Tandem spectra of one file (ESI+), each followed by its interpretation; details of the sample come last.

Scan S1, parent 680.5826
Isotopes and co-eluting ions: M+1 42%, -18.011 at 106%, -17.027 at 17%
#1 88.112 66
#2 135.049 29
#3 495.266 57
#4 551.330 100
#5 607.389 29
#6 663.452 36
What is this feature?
Unassigned. It comes off at 17.2 min. CE 30.

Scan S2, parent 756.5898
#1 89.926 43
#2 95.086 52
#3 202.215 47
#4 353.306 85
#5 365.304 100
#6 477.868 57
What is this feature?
Ion formula C43H83NO7P+; adduct and structure open. Class: Glycerophospholipids. It comes off at 17.1 min. CE 30.
Assigned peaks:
m/z 95.086 C7H11+
m/z 353.306 C25H39N+•
m/z 365.304 C23H41O3+

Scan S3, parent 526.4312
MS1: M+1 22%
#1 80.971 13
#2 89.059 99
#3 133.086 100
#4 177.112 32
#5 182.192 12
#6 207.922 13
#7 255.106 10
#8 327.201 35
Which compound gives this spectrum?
C27H60NO8+; most likely C27H56O8 as [M+NH4]+. No structure assigned. Class: Organooxygen compounds. It comes off at 17.1 min. CE 30.
Candidates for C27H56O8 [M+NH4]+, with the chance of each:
CCCCCCCCCCCCCOCCOCCOCCOCCOCCOCCOCCO (0.19)
CCCCCCCCCCCC(C)OCCOCCOCCOCCOCCOCCOCCO (in silico) (0.10)
none of these (0.71)
Assigned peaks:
m/z 255.106 C9H19O8+
m/z 327.201 C14H31O8+

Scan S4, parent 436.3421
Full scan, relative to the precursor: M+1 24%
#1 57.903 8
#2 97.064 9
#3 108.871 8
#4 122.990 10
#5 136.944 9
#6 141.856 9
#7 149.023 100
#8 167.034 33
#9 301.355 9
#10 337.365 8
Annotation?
Ion formula C26H46NO4+; adduct and structure open. It comes off at 17.2 min. CE 30.
Candidates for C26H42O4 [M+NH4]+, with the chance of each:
Dinonyl phthalate, CCCCCCCCCOC(=O)c1ccccc1C(=O)OCCCCCCCCC (0.10)
bis(2-ethylheptyl) benzene-1,2-dicarboxylate, CCCCCC(CC)COC(=O)c1ccccc1C(=O)OCC(CC)CCCCC (0.04)
Octyl decyl phthalate, CCCCCCCCCCOC(=O)c1ccccc1C(=O)OCCCCCCCC (0.04)
2-octadecoxycarbonylbenzoic acid, CCCCCCCCCCCCCCCCCCOC(=O)c1ccccc1C(=O)O (0.04)
none of these (0.78)
Assigned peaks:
m/z 97.064 C6H9O+
m/z 149.023 C8H5O3+
m/z 167.034 C8H7O4+

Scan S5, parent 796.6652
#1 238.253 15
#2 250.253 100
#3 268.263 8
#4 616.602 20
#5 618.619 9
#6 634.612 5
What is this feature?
C47H90NO8+; most likely C47H89NO8 as [M+H]+. No structure assigned. Class: Sphingolipids. It comes off at 17.2 min. CE 30.
Assigned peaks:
m/z 238.253 C16H32N+
m/z 250.253 C17H32N+
m/z 268.263 C17H34NO+
m/z 616.602 C41H78NO2+
m/z 618.619 C41H80NO2+
m/z 634.612 C41H80NO3+

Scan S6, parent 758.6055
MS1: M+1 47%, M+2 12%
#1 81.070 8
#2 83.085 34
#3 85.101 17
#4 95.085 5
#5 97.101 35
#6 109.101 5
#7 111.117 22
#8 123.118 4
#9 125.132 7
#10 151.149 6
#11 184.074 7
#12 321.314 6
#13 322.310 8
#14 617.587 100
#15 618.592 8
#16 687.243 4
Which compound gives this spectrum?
Ion formula C43H85NO7P+; adduct and structure open. Class: Glycerophospholipids. It comes off at 17.2 min. CE 30.
Assigned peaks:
m/z 81.070 C6H9+
m/z 83.085 C6H11+
m/z 85.101 C6H13+
m/z 95.085 C7H11+
m/z 97.101 C7H13+
m/z 109.101 C8H13+
m/z 111.117 C8H15+
m/z 123.118 C9H15+
m/z 125.132 C9H17+
m/z 151.149 C11H19+
m/z 184.074 C12H10NO+
m/z 321.314 C22H41O+
m/z 322.310 C21H40NO+
m/z 617.587 C41H77O3+

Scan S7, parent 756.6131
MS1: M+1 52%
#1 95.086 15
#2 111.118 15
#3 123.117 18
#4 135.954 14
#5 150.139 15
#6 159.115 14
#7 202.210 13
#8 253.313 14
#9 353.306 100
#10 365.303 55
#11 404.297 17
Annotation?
No confident match or formula. It comes off at 17.1 min. CE 30.

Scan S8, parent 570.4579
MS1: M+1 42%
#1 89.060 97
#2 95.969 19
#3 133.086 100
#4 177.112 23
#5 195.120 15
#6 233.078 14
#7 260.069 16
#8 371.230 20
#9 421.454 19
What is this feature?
C29H64NO9+; most likely C29H60O9 as [M+NH4]+. No structure assigned. Class: Organooxygen compounds. It comes off at 17.2 min. CE 30.
Candidates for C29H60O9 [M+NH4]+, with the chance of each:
CCCCCCCCCCCC(C)OCCOCCOCCOCCOCCOCCOCCOCCO (0.26)
CCCCCCCCCCCCCOCCOCCOCCOCCOCCOCCOCCOCCO (0.14)
CCCCCCCCCCC(CC)OCCOCCOCCOCCOCCOCCOCCOCCO (in silico) (0.04)
CCCCCCC(CCCCCC)OCCOCCOCCOCCOCCOCCOCCOCCO (in silico) (0.03)
none of these (0.53)
Assigned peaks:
m/z 89.060 C4H9O2+
m/z 133.086 C6H13O3+
m/z 177.112 C8H17O4+

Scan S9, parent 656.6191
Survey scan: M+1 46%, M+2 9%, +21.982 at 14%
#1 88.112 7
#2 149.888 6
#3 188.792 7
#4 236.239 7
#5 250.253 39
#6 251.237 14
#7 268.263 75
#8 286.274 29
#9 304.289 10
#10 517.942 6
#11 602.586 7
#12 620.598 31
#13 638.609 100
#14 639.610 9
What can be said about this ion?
[M+H]+ of Cer 40:0;O4, C40H81NO5. It comes off at 17.1 min. CE 30.
Assigned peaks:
m/z 88.112 C5H14N+
m/z 250.253 C17H32N+
m/z 251.237 C17H31O+
m/z 268.263 C17H34NO+
m/z 286.274 C17H36NO2+
m/z 602.586 C40H76NO2+
m/z 620.598 C40H78NO3+
m/z 638.609 C40H80NO4+

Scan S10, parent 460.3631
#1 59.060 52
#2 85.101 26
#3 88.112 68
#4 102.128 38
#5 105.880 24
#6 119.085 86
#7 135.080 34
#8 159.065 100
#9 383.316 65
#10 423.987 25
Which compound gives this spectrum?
Ion formula C25H50NO6+; adduct and structure open. Class: Glycerolipids. It comes off at 17.1 min. CE 30.
Assigned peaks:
m/z 85.101 C6H13+
m/z 119.085 C9H11+
m/z 135.080 C9H11O+
m/z 159.065 C7H11O4+
m/z 383.316 C23H43O4+

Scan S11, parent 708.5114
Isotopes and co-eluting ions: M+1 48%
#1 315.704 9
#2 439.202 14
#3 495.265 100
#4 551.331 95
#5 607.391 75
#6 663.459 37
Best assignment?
No annotation. It comes off at 17.1 min. CE 30.

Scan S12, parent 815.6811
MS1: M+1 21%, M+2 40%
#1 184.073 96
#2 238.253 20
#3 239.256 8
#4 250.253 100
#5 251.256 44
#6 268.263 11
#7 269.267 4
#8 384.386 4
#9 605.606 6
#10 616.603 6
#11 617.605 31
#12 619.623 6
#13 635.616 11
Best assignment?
Unassigned. It comes off at 17.2 min. CE 30.

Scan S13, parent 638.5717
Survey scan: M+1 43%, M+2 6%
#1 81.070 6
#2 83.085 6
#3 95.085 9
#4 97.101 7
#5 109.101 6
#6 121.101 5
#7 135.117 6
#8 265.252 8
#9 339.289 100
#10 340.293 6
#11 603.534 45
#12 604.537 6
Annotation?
Fragments are those of a diacylglycerol. Mass fits DG 18:1_18:1, C39H72O5, as [M+NH4]+. Double-bond positions are not determined. It comes off at 17.1 min. CE 30.
Assigned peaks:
m/z 81.070 C6H9+
m/z 83.085 C6H11+
m/z 95.085 C7H11+
m/z 97.101 C7H13+
m/z 109.101 C8H13+
m/z 121.101 C9H13+
m/z 135.117 C10H15+
m/z 265.252 C18H33O+
m/z 339.289 C21H39O3+
m/z 603.534 C39H71O4+

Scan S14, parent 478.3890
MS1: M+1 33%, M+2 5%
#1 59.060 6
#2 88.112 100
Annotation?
Ion formula C29H52NO4+; adduct and structure open. Class: Steroids and steroid derivatives. It comes off at 17.1 min. CE 30.
Assigned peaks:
m/z 88.112 C5H14N+

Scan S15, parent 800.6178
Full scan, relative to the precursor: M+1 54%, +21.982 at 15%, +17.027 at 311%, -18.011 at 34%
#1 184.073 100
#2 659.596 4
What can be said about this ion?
Ion formula C45H87NO8P+; adduct and structure open. Class: Glycerophospholipids. It comes off at 17.2 min. CE 30.
Assigned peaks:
m/z 184.073 C5H15NO4P+
m/z 659.596 C43H79O4+

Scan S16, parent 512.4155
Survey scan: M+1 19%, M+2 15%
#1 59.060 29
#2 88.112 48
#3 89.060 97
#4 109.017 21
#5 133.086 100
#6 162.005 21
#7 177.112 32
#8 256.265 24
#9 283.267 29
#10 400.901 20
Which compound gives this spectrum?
Ion formula C26H58NO8+; adduct and structure open. Class: Organooxygen compounds. It comes off at 17.1 min. CE 30.
Assigned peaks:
m/z 89.060 C4H9O2+
m/z 133.086 C6H13O3+
m/z 177.112 C8H17O4+

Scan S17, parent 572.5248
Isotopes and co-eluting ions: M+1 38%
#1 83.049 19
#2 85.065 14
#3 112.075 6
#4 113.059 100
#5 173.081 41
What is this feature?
Ion formula probably C34H70NO5+. It comes off at 17.1 min. CE 30.
Assigned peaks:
m/z 83.049 C5H7O+
m/z 85.065 C5H9O+
m/z 113.059 C6H9O2+
m/z 173.081 C8H13O4+

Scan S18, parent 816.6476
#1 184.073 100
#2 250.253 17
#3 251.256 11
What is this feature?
C46H91NO8P+; most likely C46H90NO8P as [M+H]+. No structure assigned. It comes off at 17.2 min. CE 30.
Assigned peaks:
m/z 184.073 C5H15NO4P+
m/z 250.253 C17H32N+

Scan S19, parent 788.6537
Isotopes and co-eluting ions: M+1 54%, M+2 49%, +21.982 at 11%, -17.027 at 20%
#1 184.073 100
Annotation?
C45H91NO7P+; most likely C45H90NO7P as [M+H]+. No structure assigned. Class: Glycerophospholipids. It comes off at 17.2 min. CE 30.
Assigned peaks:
m/z 184.073 C5H15NO4P+

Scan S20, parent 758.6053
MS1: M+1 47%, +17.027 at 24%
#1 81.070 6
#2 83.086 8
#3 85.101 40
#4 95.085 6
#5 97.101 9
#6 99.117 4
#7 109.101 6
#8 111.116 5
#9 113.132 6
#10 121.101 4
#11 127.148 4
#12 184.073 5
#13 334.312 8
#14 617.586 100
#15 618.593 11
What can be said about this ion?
C43H85NO7P+; most likely C43H84NO7P as [M+H]+. No structure assigned. Class: Glycerophospholipids. It comes off at 17.1 min. CE 30.
Assigned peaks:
m/z 81.070 C6H9+
m/z 83.086 C6H11+
m/z 85.101 C6H13+
m/z 95.085 C7H11+
m/z 97.101 C7H13+
m/z 99.117 C7H15+
m/z 109.101 C8H13+
m/z 111.116 C8H15+
m/z 113.132 C8H17+
m/z 121.101 C9H13+
m/z 127.148 C9H19+
m/z 184.073 C5H15NO4P+
m/z 617.586 C41H77O3+
m/z 618.593 C37H81NO3P+

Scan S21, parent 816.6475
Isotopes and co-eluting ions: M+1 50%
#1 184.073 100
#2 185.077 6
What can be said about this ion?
Lipid: PC 38:1 (C46H90NO8P, [M+H]+). It comes off at 17.1 min. CE 30.
Assigned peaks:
m/z 184.073 C5H15NO4P+

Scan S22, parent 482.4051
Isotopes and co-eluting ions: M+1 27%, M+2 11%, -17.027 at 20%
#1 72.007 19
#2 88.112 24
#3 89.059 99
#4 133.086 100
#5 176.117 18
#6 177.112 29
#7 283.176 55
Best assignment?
Ion formula C25H56NO7+; adduct and structure open. It comes off at 17.1 min. CE 30.

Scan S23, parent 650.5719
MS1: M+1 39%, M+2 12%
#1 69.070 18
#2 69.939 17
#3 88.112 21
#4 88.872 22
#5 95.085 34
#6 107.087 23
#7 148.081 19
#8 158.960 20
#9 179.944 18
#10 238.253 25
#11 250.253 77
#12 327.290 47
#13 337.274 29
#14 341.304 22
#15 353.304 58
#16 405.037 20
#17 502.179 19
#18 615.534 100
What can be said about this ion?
Ion formula C40H76NO5+; adduct and structure open. Class: Glycerolipids. It comes off at 17.1 min. CE 30.
Assigned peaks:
m/z 69.070 C5H9+
m/z 95.085 C7H11+
m/z 238.253 C16H32N+
m/z 250.253 C17H32N+
m/z 327.290 C20H39O3+
m/z 337.274 C21H37O3+
m/z 341.304 C21H41O3+
m/z 353.304 C22H41O3+
m/z 615.534 C40H71O4+

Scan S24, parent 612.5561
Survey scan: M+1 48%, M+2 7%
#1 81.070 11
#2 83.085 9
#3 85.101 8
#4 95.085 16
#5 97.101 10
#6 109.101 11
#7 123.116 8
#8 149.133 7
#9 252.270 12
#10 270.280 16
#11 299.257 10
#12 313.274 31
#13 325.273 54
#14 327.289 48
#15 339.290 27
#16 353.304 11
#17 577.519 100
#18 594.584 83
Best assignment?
[M+NH4]+ of DG 34:1, C37H70O5 (rule-based lipid annotation). Only the total of carbons and double bonds is known. It comes off at 17.1 min. CE 30.
Assigned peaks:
m/z 81.070 C6H9+
m/z 83.085 C6H11+
m/z 85.101 C6H13+
m/z 95.085 C7H11+
m/z 97.101 C7H13+
m/z 109.101 C8H13+
m/z 123.116 C9H15+
m/z 149.133 C11H17+
m/z 299.257 C18H35O3+
m/z 325.273 C20H37O3+
m/z 327.289 C20H39O3+
m/z 339.290 C21H39O3+
m/z 353.304 C22H41O3+
m/z 577.519 C37H69O4+

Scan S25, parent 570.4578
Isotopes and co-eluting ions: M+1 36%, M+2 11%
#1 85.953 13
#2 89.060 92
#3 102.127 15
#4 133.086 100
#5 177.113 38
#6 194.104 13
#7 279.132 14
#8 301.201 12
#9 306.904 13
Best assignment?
C29H64NO9+; most likely C29H60O9 as [M+NH4]+. No structure assigned. Class: Organooxygen compounds. It comes off at 17.1 min. CE 30.
Candidates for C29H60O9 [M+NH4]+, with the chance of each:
CCCCCCCCCCCC(C)OCCOCCOCCOCCOCCOCCOCCOCCO (0.26)
CCCCCCCCCCCCCOCCOCCOCCOCCOCCOCCOCCOCCO (0.14)
CCCCCCCCCCC(CC)OCCOCCOCCOCCOCCOCCOCCOCCO (in silico) (0.04)
CCCCCCC(CCCCCC)OCCOCCOCCOCCOCCOCCOCCOCCO (in silico) (0.03)
none of these (0.53)
Assigned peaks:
m/z 89.060 C4H9O2+
m/z 133.086 C6H13O3+
m/z 177.113 C8H17O4+
m/z 301.201 C16H29O5+

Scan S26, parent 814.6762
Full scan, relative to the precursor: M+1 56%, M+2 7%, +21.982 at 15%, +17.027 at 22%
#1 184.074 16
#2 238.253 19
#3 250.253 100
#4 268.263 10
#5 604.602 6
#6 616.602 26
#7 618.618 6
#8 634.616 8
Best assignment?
[M+H]+ of HexCer 41:1;O3, C47H91NO9. It comes off at 17.1 min. CE 30.
Assigned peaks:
m/z 238.253 C16H32N+
m/z 250.253 C17H32N+
m/z 268.263 C17H34NO+
m/z 604.602 C40H78NO2+
m/z 616.602 C41H78NO2+
m/z 618.618 C41H80NO2+

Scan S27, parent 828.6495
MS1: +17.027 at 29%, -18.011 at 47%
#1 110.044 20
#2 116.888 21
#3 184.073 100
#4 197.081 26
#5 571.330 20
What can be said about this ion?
Precursor ion composition C47H91NO8P+; no structure assigned. It comes off at 17.1 min. CE 30.
Assigned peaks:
m/z 110.044 C2H8NO4+
m/z 184.073 C5H15NO4P+
m/z 197.081 C10H13O4+

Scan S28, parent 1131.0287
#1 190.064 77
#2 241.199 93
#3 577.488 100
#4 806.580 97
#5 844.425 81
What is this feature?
Unassigned. It comes off at 17.1 min. CE 30.

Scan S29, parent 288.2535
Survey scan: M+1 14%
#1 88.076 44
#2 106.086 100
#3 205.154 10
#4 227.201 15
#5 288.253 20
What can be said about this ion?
Lauryl diethanolamide, CCCCCCCCCCCC(=O)N(CCO)CCO or a close isomer (C16H33NO3, [M+H]+). Class: Fatty Acyls. It comes off at 17.2 min. CE 30.
Candidates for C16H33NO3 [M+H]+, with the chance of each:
Lauryl diethanolamide, CCCCCCCCCCCC(=O)N(CCO)CCO (0.16)
none of these (0.84)
Assigned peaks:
m/z 88.076 C4H10NO+
m/z 106.086 C4H12NO2+
m/z 227.201 C14H27O2+
m/z 288.253 C16H34NO3+ (precursor)

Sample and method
Organism: Caenorhabditis elegans
Acquired on: Thermo Orbitrap ID-X Tribrid
This injection: method: positive mode lipidomics, C18; material: whole worms (day 1 adults); genotype: wild type; time: day 1 adult; medium: NGM plates with OP50, 51 mM NaCl; chromatography: Reversed phase; Thermo Accucore Vanquish C18+ UHPLC (100 x 2.1mm, 1.5um)
Data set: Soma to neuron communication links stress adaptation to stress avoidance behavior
